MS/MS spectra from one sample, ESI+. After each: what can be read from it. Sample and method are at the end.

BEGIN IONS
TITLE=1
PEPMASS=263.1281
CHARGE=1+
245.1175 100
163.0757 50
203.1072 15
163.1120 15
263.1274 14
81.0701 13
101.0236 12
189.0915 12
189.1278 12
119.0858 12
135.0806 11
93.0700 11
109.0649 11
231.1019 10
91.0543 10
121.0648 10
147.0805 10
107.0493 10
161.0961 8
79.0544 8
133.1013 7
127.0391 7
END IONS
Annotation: Ion formula C15H19O4+; adduct and structure open. Retention time: 558 s.
Fragment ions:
263.1274 precursor
245.1175 C15H17O3+ (loss of H2O)
231.1019 C14H15O3+ (loss of CH4O)
203.1072 C13H15O2+ (loss of C2H4O2)
189.1278 C13H17O+ (loss of C2H2O3)
189.0915 C12H13O2+ (loss of C3H6O2)
163.1120 C11H15O+
163.0757 C10H11O2+
161.0961 C11H13O+
147.0805 C10H11O+
135.0806 C9H11O+
133.1013 C10H13+
127.0391 C6H7O3+
121.0648 C8H9O+
119.0858 C9H11+
109.0649 C7H9O+
107.0493 C7H7O+
101.0236 C4H5O3+
93.0700 C7H9+
91.0543 C7H7+
81.0701 C6H9+
79.0544 C6H7+

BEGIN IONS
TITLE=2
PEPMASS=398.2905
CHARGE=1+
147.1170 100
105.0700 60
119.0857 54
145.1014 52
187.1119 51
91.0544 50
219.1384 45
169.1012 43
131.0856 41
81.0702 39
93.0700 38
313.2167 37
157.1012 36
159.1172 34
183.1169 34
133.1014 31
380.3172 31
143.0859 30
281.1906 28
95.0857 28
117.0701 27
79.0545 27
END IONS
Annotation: Likely formula C22H36O5 ([M+NH4]+, ion C22H40NO5+). Retention time: 562 s.
Fragment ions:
313.2167 C21H29O2+ (loss of CH11NO3)
281.1906 C20H25O+
187.1119 C13H15O+
183.1169 C14H15+
169.1012 C13H13+
159.1172 C12H15+
157.1012 C12H13+
147.1170 C11H15+
145.1014 C11H13+
143.0859 C11H11+
133.1014 C10H13+
131.0856 C10H11+
119.0857 C9H11+
117.0701 C9H9+
105.0700 C8H9+
95.0857 C7H11+
93.0700 C7H9+
91.0544 C7H7+
81.0702 C6H9+
79.0545 C6H7+

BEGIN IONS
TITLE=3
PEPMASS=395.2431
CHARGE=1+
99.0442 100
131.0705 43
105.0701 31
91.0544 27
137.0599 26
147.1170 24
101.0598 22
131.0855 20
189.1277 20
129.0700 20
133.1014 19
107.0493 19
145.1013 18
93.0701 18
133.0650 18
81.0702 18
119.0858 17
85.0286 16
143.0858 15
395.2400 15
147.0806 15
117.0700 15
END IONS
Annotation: Likely formula C22H34O6 ([M+H]+, ion C22H35O6+). Retention time: 562 s.
Fragment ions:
395.2400 precursor
189.1277 C13H17O+
147.1170 C11H15+
147.0806 C10H11O+
145.1013 C11H13+
143.0858 C11H11+
137.0599 C8H9O2+
133.1014 C10H13+
133.0650 C9H9O+
131.0855 C10H11+
131.0705 C6H11O3+
129.0700 C10H9+
119.0858 C9H11+
117.0700 C9H9+
107.0493 C7H7O+
105.0701 C8H9+
101.0598 C5H9O2+
99.0442 C5H7O2+
93.0701 C7H9+
91.0544 C7H7+
85.0286 C4H5O2+
81.0702 C6H9+

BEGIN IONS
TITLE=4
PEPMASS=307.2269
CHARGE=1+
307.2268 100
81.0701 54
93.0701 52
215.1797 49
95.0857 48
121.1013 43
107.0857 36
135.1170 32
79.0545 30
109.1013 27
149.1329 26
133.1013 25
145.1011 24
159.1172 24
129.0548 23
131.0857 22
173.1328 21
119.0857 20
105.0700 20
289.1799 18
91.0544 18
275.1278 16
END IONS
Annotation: Ion formula C19H31O3+; adduct and structure open. Retention time: 561 s.
Fragment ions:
307.2268 precursor
215.1797 C16H23+ (loss of C3H8O3)
173.1328 C13H17+
159.1172 C12H15+
149.1329 C11H17+
145.1011 C11H13+
135.1170 C10H15+
133.1013 C10H13+
131.0857 C10H11+
129.0548 C6H9O3+
121.1013 C9H13+
119.0857 C9H11+
109.1013 C8H13+
107.0857 C8H11+
105.0700 C8H9+
95.0857 C7H11+
93.0701 C7H9+
91.0544 C7H7+
81.0701 C6H9+
79.0545 C6H7+

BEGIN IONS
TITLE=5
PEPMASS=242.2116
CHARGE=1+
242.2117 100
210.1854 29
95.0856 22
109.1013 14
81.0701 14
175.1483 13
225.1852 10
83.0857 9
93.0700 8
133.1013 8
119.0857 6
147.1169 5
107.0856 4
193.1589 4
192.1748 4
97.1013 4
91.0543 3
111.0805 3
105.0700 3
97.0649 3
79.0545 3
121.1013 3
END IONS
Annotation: Ion formula C14H28NO2+; adduct and structure open. Retention time: 552 s.
Fragment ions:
242.2117 precursor
225.1852 C14H25O2+ (loss of NH3)
210.1854 C13H24NO+ (loss of CH4O)
193.1589 C13H21O+ (loss of CH7NO)
192.1748 C13H22N+ (loss of CH6O2)
175.1483 C13H19+ (loss of CH9NO2)
147.1169 C11H15+ (loss of C3H13NO2)
133.1013 C10H13+
121.1013 C9H13+
119.0857 C9H11+
111.0805 C7H11O+
109.1013 C8H13+
107.0856 C8H11+
105.0700 C8H9+
97.1013 C7H13+
97.0649 C6H9O+
95.0856 C7H11+
93.0700 C7H9+
91.0543 C7H7+
83.0857 C6H11+
81.0701 C6H9+
79.0545 C6H7+

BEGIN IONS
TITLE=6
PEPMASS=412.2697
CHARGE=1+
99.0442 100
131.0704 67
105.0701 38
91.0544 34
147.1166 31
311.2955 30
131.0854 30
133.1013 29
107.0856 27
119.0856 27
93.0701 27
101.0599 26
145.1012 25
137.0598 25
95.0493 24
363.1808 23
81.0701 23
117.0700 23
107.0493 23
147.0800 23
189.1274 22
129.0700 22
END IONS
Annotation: Likely formula C22H34O6 ([M+NH4]+, ion C22H38NO6+). Retention time: 563 s.
Fragment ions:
189.1274 C13H17O+
147.1166 C11H15+
147.0800 C10H11O+
145.1012 C11H13+
137.0598 C8H9O2+
133.1013 C10H13+
131.0854 C10H11+
131.0704 C6H11O3+
129.0700 C10H9+
119.0856 C9H11+
117.0700 C9H9+
107.0856 C8H11+
107.0493 C7H7O+
105.0701 C8H9+
101.0599 C5H9O2+
99.0442 C5H7O2+
95.0493 C6H7O+
93.0701 C7H9+
91.0544 C7H7+
81.0701 C6H9+

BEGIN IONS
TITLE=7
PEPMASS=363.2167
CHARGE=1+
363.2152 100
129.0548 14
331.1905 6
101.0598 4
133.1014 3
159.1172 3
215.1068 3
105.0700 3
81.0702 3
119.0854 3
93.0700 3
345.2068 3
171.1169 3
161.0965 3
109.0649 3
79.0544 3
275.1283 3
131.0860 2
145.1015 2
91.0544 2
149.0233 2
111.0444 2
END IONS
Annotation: Likely formula C21H30O5 ([M+H]+, ion C21H31O5+). Retention time: 559 s.
Fragment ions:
363.2152 precursor
345.2068 C21H29O4+ (loss of H2O)
331.1905 C20H27O4+ (loss of CH4O)
275.1283 C16H19O4+ (loss of C5H12O)
215.1068 C14H15O2+
171.1169 C13H15+
161.0965 C11H13O+
159.1172 C12H15+
149.0233 C8H5O3+
145.1015 C11H13+
133.1014 C10H13+
131.0860 C10H11+
129.0548 C6H9O3+
119.0854 C9H11+
111.0444 C6H7O2+
109.0649 C7H9O+
105.0700 C8H9+
101.0598 C5H9O2+
93.0700 C7H9+
91.0544 C7H7+
81.0702 C6H9+
79.0544 C6H7+

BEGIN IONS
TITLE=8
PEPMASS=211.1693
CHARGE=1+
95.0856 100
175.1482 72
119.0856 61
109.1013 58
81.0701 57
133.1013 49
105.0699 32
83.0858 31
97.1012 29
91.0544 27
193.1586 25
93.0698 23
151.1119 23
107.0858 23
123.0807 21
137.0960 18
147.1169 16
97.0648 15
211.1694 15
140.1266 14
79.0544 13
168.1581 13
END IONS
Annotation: Ion formula C13H23O2+; adduct and structure open. Retention time: 553 s.
Fragment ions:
211.1694 precursor
193.1586 C13H21O+ (loss of H2O)
175.1482 C13H19+ (loss of 2 H2O)
151.1119 C10H15O+ (loss of C3H8O)
147.1169 C11H15+ (loss of C2H8O2)
137.0960 C9H13O+ (loss of C4H10O)
133.1013 C10H13+ (loss of C3H10O2)
123.0807 C8H11O+ (loss of C5H12O)
109.1013 C8H13+
107.0858 C8H11+
105.0699 C8H9+
97.1012 C7H13+
97.0648 C6H9O+
95.0856 C7H11+
93.0698 C7H9+
91.0544 C7H7+
83.0858 C6H11+
81.0701 C6H9+
79.0544 C6H7+

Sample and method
Source given for the study: Ocean Environmental Samples
MS platform: Q Exactive
Sample metadata: method: Q Exactive
Title: 220420 EcoHABMBARI0421 EnvMetabOrbi
Accession: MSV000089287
